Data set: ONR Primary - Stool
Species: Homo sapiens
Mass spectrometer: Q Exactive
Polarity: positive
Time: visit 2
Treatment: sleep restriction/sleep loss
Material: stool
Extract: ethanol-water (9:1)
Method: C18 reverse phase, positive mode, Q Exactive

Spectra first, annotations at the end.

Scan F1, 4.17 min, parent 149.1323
big peaks, above 40% of base peak: 149.132 [C11H17+ (precursor)] 107.085 [C8H11+] 93.070 [C7H9+] 81.070 [C6H9+] | mid-size peaks, 10-40%: 121.101 [C9H13+] 121.065 107.049 91.054 [C7H7+] 79.054 [C6H7+] 67.055 [C5H7+] | small peaks, below 10%: 131.085 122.105 120.089 119.086 108.089 106.041 105.070 [C8H9+] 105.033 103.054 95.086 [C7H11+] 95.049 94.073 83.086 [C6H11+] 69.070 [C5H9+] 69.034 65.039 55.055 [C4H7+] 55.018
Scan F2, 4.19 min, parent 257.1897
big peaks, above 40% of base peak: 257.190 [C18H25O+ (precursor)] 145.101 [C11H13+] | mid-size peaks, 10-40%: 239.180 [C18H23+] 197.133 [C15H17+] 183.116 [C14H15+] 171.117 [C13H15+] 169.102 [C13H13+] 159.117 [C12H15+] 157.101 [C12H13+] 143.086 [C11H11+] 133.101 [C10H13+] 131.085 [C10H11+] 119.085 [C9H11+] 109.101 [C8H13+] 95.085 [C7H11+] 93.070 [C7H9+] 81.070 [C6H9+] 67.055 [C5H7+] | small peaks, below 10%: 229.195 [C17H25+] 211.148 [C16H19+] 201.128 [C14H17O+] 199.148 [C15H19+] 187.111 [C13H15O+] 173.132 [C13H17+] 173.096 [C12H13O+] 117.070 [C9H9+] 107.085 [C8H11+] 79.054 [C6H7+]
Scan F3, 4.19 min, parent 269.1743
big peaks, above 40% of base peak: 269.174 [C15H25O4+ (precursor)] 149.132 [C11H17+] 107.085 [C8H11+] 93.070 [C7H9+] 81.070 [C6H9+] 67.055 [C5H7+] | mid-size peaks, 10-40%: 195.138 [C12H19O2+] 177.127 [C12H17O+] 159.117 [C12H15+] 135.117 [C10H15+] 133.101 [C10H13+] 131.085 [C10H11+] 121.101 [C9H13+] 117.070 [C9H9+] 111.080 [C7H11O+] 97.065 [C6H9O+] 95.085 [C7H11+] 91.054 [C7H7+] 83.086 [C6H11+] 79.054 [C6H7+] 69.070 [C5H9+] 57.034 [C3H5O+] 55.055 [C4H7+] | small peaks, below 10%: 123.117 [C9H15+] 105.070 [C8H9+] 99.080 [C6H11O+] 85.065 [C5H9O+] 83.049 [C5H7O+]
Scan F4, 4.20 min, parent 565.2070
big peaks, above 40% of base peak: 167.070 [C9H11O3+] | mid-size peaks, 10-40%: 191.070 [C11H11O3+] 181.049 [C9H9O4+] 165.054 [C9H9O3+] 161.060 [C10H9O2+] 151.075 [C9H11O2+] 151.039 [C8H7O3+] 137.060 [C8H9O2+] 133.028 [C8H5O2+] 107.049 [C7H7O+] | small peaks, below 10%: 252.171 163.112 [C11H15O+] 163.075 [C10H11O2+] 149.060 [C9H9O2+] 135.080 [C9H11O+] 131.049 [C9H7O+] 125.095 [C8H13O+] 121.065 [C8H9O+] 109.065 [C7H9O+] 107.086 [C8H11+] 99.927 95.085 [C7H11+] 95.050 [C6H7O+] 91.054 [C7H7+]
Scan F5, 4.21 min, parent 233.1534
big peaks, above 40% of base peak: 233.154 [C15H21O2+ (precursor)] 175.112 [C12H15O+] | mid-size peaks, 10-40%: 215.144 [C15H19O+] 197.133 [C15H17+] 191.143 [C13H19O+] 187.148 [C14H19+] 173.132 [C13H17+] 173.096 [C12H13O+] 171.117 [C13H15+] 163.112 [C11H15O+] 159.116 [C12H15+] 157.101 [C12H13+] 147.117 [C11H15+] 147.080 [C10H11O+] 145.101 [C11H13+] 140.107 135.080 [C9H11O+] 133.101 [C10H13+] 131.085 [C10H11+] 119.086 [C9H11+] 109.065 [C7H9O+] 105.070 [C8H9+] 97.101 [C7H13+] 95.085 [C7H11+] 93.070 [C7H9+] 81.070 [C6H9+] | small peaks, below 10%: 107.086 [C8H11+] 71.049 [C4H7O+]
Scan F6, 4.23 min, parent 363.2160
big peaks, above 40% of base peak: 273.185 [C18H25O2+] 161.096 [C11H13O+] 149.096 [C10H13O+] 147.080 [C10H11O+] 139.075 [C8H11O2+] 135.080 [C9H11O+] 125.096 [C8H13O+] 123.080 [C8H11O+] 123.044 [C7H7O2+] 121.064 [C8H9O+] 119.085 [C9H11+] 109.101 [C8H13+] 109.065 [C7H9O+] 107.085 [C8H11+] 99.044 [C5H7O2+] 95.086 [C7H11+] 93.070 [C7H9+] 81.070 [C6H9+] 69.034 [C4H5O+] | mid-size peaks, 10-40%: 347.185 [C20H27O5+] 291.194 189.054 [C11H9O3+] 173.060 [C11H9O2+] 127.111 [C8H15O+] 125.060 [C7H9O2+] 105.070 [C8H9+] 95.049 [C6H7O+] 85.065 [C5H9O+]
Scan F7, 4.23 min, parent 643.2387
big peaks, above 40% of base peak: 191.070 [C11H11O3+] 181.049 [C9H9O4+] 167.070 [C9H11O3+] | mid-size peaks, 10-40%: 417.155 [C22H25O8+] 233.081 [C13H13O4+] 173.060 [C11H9O2+] | small peaks, below 10%: 442.292 418.155 387.143 [C21H23O7+] 385.127 267.102 263.090 [C14H15O5+] 235.096 [C13H15O4+] 225.076 [C11H13O5+] 219.102 [C13H15O3+] 208.073 205.087 192.073 180.078 177.054 175.076 165.055 163.075 [C10H11O2+] 153.055 151.039 137.059 131.049 [C9H7O+] 107.049
Scan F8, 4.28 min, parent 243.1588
big peaks, above 40% of base peak: 151.075 123.080 [C8H11O+] | mid-size peaks, 10-40%: 197.117 [C11H17O3+] 189.091 183.116 179.106 [C11H15O2+] 161.095 [C11H13O+] 157.101 [C12H13+] 143.085 [C11H11+] 133.101 [C10H13+] 109.101 [C8H13+] 107.086 [C8H11+] 107.049 [C7H7O+] 105.070 [C8H9+] 95.086 [C7H11+] 95.049 [C6H7O+] 93.070 [C7H9+] 91.054 [C7H7+] 83.086 [C6H11+] 81.070 [C6H9+] 79.054 [C6H7+] 71.049 [C4H7O+] 67.055 [C5H7+] 59.050 [C3H7O+] | small peaks, below 10%: 151.111 [C10H15O+] 109.065 [C7H9O+] 69.034 [C4H5O+] 57.034 [C3H5O+]
Scan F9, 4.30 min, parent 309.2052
big peaks, above 40% of base peak: 309.204 [C18H29O4+ (precursor)] 291.195 [C18H27O3+] 223.133 [C13H19O3+] 205.122 [C13H17O2+] 99.044 [C5H7O2+] | mid-size peaks, 10-40%: 277.086 273.184 [C18H25O2+] 193.122 [C12H17O2+] 163.111 [C11H15O+] 149.096 [C10H13O+] 137.096 [C9H13O+] 137.059 [C8H9O2+] 127.112 [C8H15O+] 125.096 [C8H13O+] 123.080 [C8H11O+] 121.065 [C8H9O+] 111.080 [C7H11O+] 109.065 [C7H9O+] 107.086 [C8H11+] 105.070 [C8H9+] 99.081 [C6H11O+] 95.086 [C7H11+] 95.049 [C6H7O+] 93.070 [C7H9+] 81.070 [C6H9+] 71.049 [C4H7O+] 69.034 [C4H5O+] 67.055 [C5H7+]
Scan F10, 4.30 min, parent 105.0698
big peaks, above 40% of base peak: 105.070 [C8H9+ (precursor)] | mid-size peaks, 10-40%: 103.054 79.054 [C6H7+] 53.039 [C4H5+] | small peaks, below 10%: 97.007 95.049 81.034 80.058 78.047 77.039 [C6H5+] 55.018 51.023 [C4H3+]
Scan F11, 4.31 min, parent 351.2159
big peaks, above 40% of base peak: 351.215 [C20H31O5+ (precursor)] 125.096 [C8H13O+] | mid-size peaks, 10-40%: 333.206 [C20H29O4+] 315.196 [C20H27O3+] 293.174 [C17H25O4+] 209.117 [C12H17O3+] 189.127 [C13H17O+] 183.102 [C10H15O3+] 167.107 [C10H15O2+] 165.091 [C10H13O2+] 163.112 [C11H15O+] 153.091 [C9H13O2+] 149.096 [C10H13O+] 147.117 [C11H15+] 145.101 [C11H13+] 135.080 [C9H11O+] 133.101 [C10H13+] 123.080 [C8H11O+] 121.101 [C9H13+] 119.086 [C9H11+] 111.080 [C7H11O+] 109.064 [C7H9O+] 107.086 [C8H11+] 99.044 [C5H7O2+] 95.085 [C7H11+] 93.070 [C7H9+] 81.070 [C6H9+] 69.034 [C4H5O+]
Scan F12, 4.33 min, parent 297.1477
big peaks, above 40% of base peak: 159.080 [C11H11O+] 125.096 [C8H13O+] 121.028 [C7H5O2+] 107.049 [C7H7O+] | mid-size peaks, 10-40%: 279.136 265.086 185.096 [C13H13O+] 161.096 [C11H13O+] 153.091 [C9H13O2+] 139.075 [C8H11O2+] 133.065 [C9H9O+] 123.044 [C7H7O2+] 111.080 [C7H11O+] 109.065 [C7H9O+] 107.085 [C8H11+] 101.060 [C5H9O2+] 95.085 [C7H11+] 93.070 [C7H9+] 81.070 [C6H9+] 69.034 [C4H5O+] | small peaks, below 10%: 237.091 [C16H13O2+] 209.117 [C12H17O3+] 149.096 [C10H13O+] 125.060 [C7H9O2+] 123.080 [C8H11O+] 119.085 [C9H11+] 99.044 [C5H7O2+] 95.049 [C6H7O+]
Scan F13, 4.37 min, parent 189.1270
big peaks, above 40% of base peak: 189.127 [C13H17O+ (precursor)] | mid-size peaks, 10-40%: 171.117 [C13H15+] 161.133 [C12H17+] 161.096 [C11H13O+] 147.117 [C11H15+] 147.080 [C10H11O+] 145.101 [C11H13+] 143.085 [C11H11+] 133.101 [C10H13+] 131.086 [C10H11+] 129.070 [C10H9+] 125.096 [C8H13O+] 119.086 [C9H11+] 107.085 [C8H11+] 105.070 [C8H9+] 97.101 [C7H13+] 91.054 [C7H7+] 83.086 [C6H11+] 81.070 [C6H9+] 67.054 [C5H7+] 55.055 [C4H7+] | small peaks, below 10%: 171.080 161.059 156.093 [C12H12+•] 133.064 [C9H9O+] 121.065 [C8H9O+] 95.049 [C6H7O+] 93.070 [C7H9+]
Scan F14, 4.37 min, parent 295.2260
big peaks, above 40% of base peak: 295.226 [C18H31O3+ (precursor)] 277.216 [C18H29O2+] 165.127 [C11H17O+] 111.080 [C7H11O+] 95.085 [C7H11+] 93.070 [C7H9+] 81.070 [C6H9+] 67.055 [C5H7+] | mid-size peaks, 10-40%: 151.112 [C10H15O+] 147.117 [C11H15+] 135.117 [C10H15+] 133.101 [C10H13+] 123.080 [C8H11O+] 121.101 [C9H13+] 119.085 [C9H11+] 109.101 [C8H13+] 107.085 [C8H11+] 105.070 [C8H9+] 97.065 [C6H9O+] 95.049 [C6H7O+] 91.054 [C7H7+] 85.101 [C6H13+] 83.086 [C6H11+] 79.054 [C6H7+] 71.086 [C5H11+] 69.070 [C5H9+] 55.055 [C4H7+] 55.018 [C3H3O+]
Scan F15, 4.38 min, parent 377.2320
big peaks, above 40% of base peak: 377.231 [C22H33O5+ (precursor)] 291.159 [C17H23O4+] 209.116 [C12H17O3+] 163.112 [C11H15O+] 161.096 [C11H13O+] 155.107 [C9H15O2+] 127.112 [C8H15O+] 125.096 [C8H13O+] 107.086 [C8H11+] 99.044 [C5H7O2+] 71.049 [C4H7O+] | mid-size peaks, 10-40%: 359.222 [C22H31O4+] 207.102 [C12H15O3+] 189.127 [C13H17O+] 171.117 [C13H15+] 149.096 [C10H13O+] 147.116 [C11H15+] 145.101 [C11H13+] 135.080 [C9H11O+] 133.101 [C10H13+] 123.080 [C8H11O+] 121.101 [C9H13+] 119.086 [C9H11+] 109.101 [C8H13+] 109.065 [C7H9O+] 97.065 [C6H9O+] 95.085 [C7H11+] 93.070 [C7H9+]
Scan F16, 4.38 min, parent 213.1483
big peaks, above 40% of base peak: 175.096 149.132 [C11H17+] 111.080 [C7H11O+] 95.085 [C7H11+] 93.070 [C7H9+] 83.086 [C6H11+] 81.070 [C6H9+] 67.055 [C5H7+] | mid-size peaks, 10-40%: 159.117 [C12H15+] 157.086 [C8H13O3+] 135.117 [C10H15+] 133.101 [C10H13+] 131.086 [C10H11+] 121.101 [C9H13+] 121.065 117.070 [C9H9+] 107.085 [C8H11+] 97.065 [C6H9O+] 91.054 [C7H7+] 79.054 [C6H7+] 69.070 [C5H9+] 55.055 [C4H7+] | small peaks, below 10%: 195.138 [C12H19O2+] 177.127 [C12H17O+] 139.075 [C8H11O2+] 129.091 [C7H13O2+] 83.049 [C5H7O+] 57.034 [C3H5O+]
Scan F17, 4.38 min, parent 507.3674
big peaks, above 40% of base peak: 489.357 [C30H49O5+] 471.347 [C30H47O4+] 277.215 [C18H29O2+] 177.127 [C12H17O+] 147.117 [C11H15+] 133.101 [C10H13+] 131.085 [C10H11+] 125.096 [C8H13O+] 121.101 [C9H13+] 119.085 [C9H11+] 109.101 [C8H13+] 107.085 [C8H11+] 105.070 [C8H9+] 99.080 [C6H11O+] 97.101 [C7H13+] 95.085 [C7H11+] 93.070 [C7H9+] 83.086 [C6H11+] 81.070 [C6H9+] 71.086 [C5H11+] 69.070 [C5H9+] 67.054 [C5H7+] | mid-size peaks, 10-40%: 295.226 [C18H31O3+] 145.101 [C11H13+] 135.117 [C10H15+] 91.054 [C7H7+] 79.054 [C6H7+] 55.055 [C4H7+]
Scan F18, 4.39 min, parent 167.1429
big peaks, above 40% of base peak: 167.143 [C11H19O+ (precursor)] 149.132 [C11H17+] 83.086 [C6H11+] 69.070 [C5H9+] | mid-size peaks, 10-40%: 121.101 [C9H13+] 111.080 [C7H11O+] 107.086 [C8H11+] 97.065 [C6H9O+] 95.086 [C7H11+] 93.070 [C7H9+] 81.070 [C6H9+] 79.054 [C6H7+] 67.055 [C5H7+] 55.055 [C4H7+] | small peaks, below 10%: 150.136 149.096 125.096 [C8H13O+] 123.117 [C9H15+] 109.101 [C8H13+] 109.065 [C7H9O+] 99.080 [C6H11O+] 97.101 [C7H13+] 85.065 [C5H9O+] 83.049 [C5H7O+] 71.049 [C4H7O+] 57.070 [C4H9+] 57.034 [C3H5O+] 56.965
Scan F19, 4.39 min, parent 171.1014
big peaks, above 40% of base peak: 97.101 [C7H13+] 83.086 [C6H11+] 55.055 [C4H7+] | mid-size peaks, 10-40%: 143.086 129.070 125.096 [C8H13O+] 107.086 [C8H11+] 81.070 [C6H9+] 79.054 [C6H7+] 69.070 [C5H9+] 67.055 [C5H7+] | small peaks, below 10%: 156.093 135.080 128.062 117.070 111.080 101.096 98.104 93.070 [C7H9+] 91.054 [C7H7+] 89.071 85.065 83.049 [C5H7O+] 72.045 69.034 [C4H5O+] 59.050 56.058 55.018 [C3H3O+]
Scan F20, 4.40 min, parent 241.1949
big peaks, above 40% of base peak: 241.195 [C18H25+ (precursor)] | mid-size peaks, 10-40%: 199.148 [C15H19+] 185.132 [C14H17+] 173.132 [C13H17+] 171.117 [C13H15+] 157.101 [C12H13+] 143.085 [C11H11+] 131.086 [C10H11+] 129.070 [C10H9+] 117.070 [C9H9+] | small peaks, below 10%: 213.164 [C16H21+] 174.136 161.132 [C12H17+] 159.117 [C12H15+] 147.117 [C11H15+] 145.101 [C11H13+] 139.112 121.101 [C9H13+] 107.085 [C8H11+] 105.070 [C8H9+] 95.086 [C7H11+] 93.070 [C7H9+] 91.054 [C7H7+] 81.070 [C6H9+] 79.054 [C6H7+] 69.070 [C5H9+] 67.054 [C5H7+] 57.070 [C4H9+]

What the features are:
F1 (149.1323): Ion formula C11H17+; adduct and structure open. Estimated probability 1.00. May be an in-source fragment of F3.
F2 (257.1897): Ion formula C18H25O+; adduct and structure open. Estimated probability 1.00.
F3 (269.1743): Ion formula C15H25O4+; adduct and structure open.
F4 (565.2070): Ion formula C31H33O10+; adduct and structure open.
F5 (233.1534): Ion formula C15H21O2+; adduct and structure open. Estimated probability 1.00.
F6 (363.2160): Ion formula C21H31O5+; adduct and structure open.
F7 (643.2387): Ion C33H39O13+, likely [M+H]+ of C33H38O13; structure open. Class: Furanoid lignans.
F8 (243.1588): Ion formula C13H23O4+; adduct and structure open.
F9 (309.2052): Ion formula C18H29O4+; adduct and structure open. Estimated probability 0.99.
F10 (105.0698): Ion formula C8H9+; adduct and structure open. May be an in-source fragment of F8.
F11 (351.2159): Ion formula C20H31O5+; adduct and structure open.
F12 (297.1477): Ion formula C19H21O3+; adduct and structure open. Estimated probability 0.99.
F13 (189.1270): Ion formula C13H17O+; adduct and structure open. Co-elutes with F11, which gives this ion as a fragment: possibly formed in the source.
F14 (295.2260): Ion formula C18H31O3+; adduct and structure open.
F15 (377.2320): Ion formula probably C22H33O5+.
F16 (213.1483): Ion formula C12H21O3+; adduct and structure open.
F17 (507.3674): Ion formula C30H51O6+; adduct and structure open.
F18 (167.1429): Ion formula C11H19O+; adduct and structure open. Estimated probability 1.00.
F19 (171.1014): Ion formula C9H15O3+; adduct and structure open. Class: Lactones.
F20 (241.1949): Ion formula C18H25+; adduct and structure open. Estimated probability 0.99.
